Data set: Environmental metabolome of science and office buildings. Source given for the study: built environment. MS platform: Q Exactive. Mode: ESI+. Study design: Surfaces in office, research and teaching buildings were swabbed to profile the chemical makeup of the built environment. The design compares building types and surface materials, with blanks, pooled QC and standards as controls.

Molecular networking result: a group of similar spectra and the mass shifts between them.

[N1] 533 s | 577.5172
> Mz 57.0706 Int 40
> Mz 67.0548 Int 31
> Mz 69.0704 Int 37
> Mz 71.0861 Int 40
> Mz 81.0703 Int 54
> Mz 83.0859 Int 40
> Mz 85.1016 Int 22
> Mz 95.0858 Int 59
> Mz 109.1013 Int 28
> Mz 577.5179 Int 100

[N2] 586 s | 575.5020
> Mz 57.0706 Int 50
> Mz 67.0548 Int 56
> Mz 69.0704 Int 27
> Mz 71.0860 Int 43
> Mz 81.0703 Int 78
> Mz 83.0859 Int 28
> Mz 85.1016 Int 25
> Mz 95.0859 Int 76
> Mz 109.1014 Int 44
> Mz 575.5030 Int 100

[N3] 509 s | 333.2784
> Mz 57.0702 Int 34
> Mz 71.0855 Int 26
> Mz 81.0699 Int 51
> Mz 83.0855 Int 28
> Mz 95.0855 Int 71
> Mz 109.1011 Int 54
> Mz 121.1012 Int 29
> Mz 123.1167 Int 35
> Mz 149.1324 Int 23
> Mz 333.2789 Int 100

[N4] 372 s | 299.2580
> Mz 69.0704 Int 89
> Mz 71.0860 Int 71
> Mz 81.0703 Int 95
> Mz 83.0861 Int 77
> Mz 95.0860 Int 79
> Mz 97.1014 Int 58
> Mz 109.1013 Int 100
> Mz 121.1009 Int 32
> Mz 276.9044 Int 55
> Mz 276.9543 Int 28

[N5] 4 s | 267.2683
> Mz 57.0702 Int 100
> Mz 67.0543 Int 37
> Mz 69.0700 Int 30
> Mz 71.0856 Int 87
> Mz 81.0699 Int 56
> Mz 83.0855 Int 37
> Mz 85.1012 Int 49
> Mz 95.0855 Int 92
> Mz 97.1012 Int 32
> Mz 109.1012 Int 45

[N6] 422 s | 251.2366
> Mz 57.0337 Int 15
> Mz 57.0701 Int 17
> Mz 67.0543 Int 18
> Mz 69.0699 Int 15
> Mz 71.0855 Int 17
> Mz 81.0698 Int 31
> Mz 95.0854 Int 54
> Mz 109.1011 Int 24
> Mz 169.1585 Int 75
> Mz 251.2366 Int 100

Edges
N1 = N2 +H2 (2.0152)
N1 = N6 +C20H38O3 (326.2806)
N1 = N4 +C19H34O (278.2592)
N2 = N5 +C19H32O3 (308.2337)
N2 = N3 +C15H30O2 (242.2236)

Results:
N1: Tentative composition C37H69O4+.
N2: Ion formula C37H67O4+; adduct and structure open.
N6: Ion formula C17H31O+; adduct and structure open.
N4: Ion formula C18H35O3+; adduct and structure open.
N5: Ion formula C18H35O+; adduct and structure open. Likely class: Fatty Acyls.
N3: Ion formula C22H37O2+; adduct and structure open.
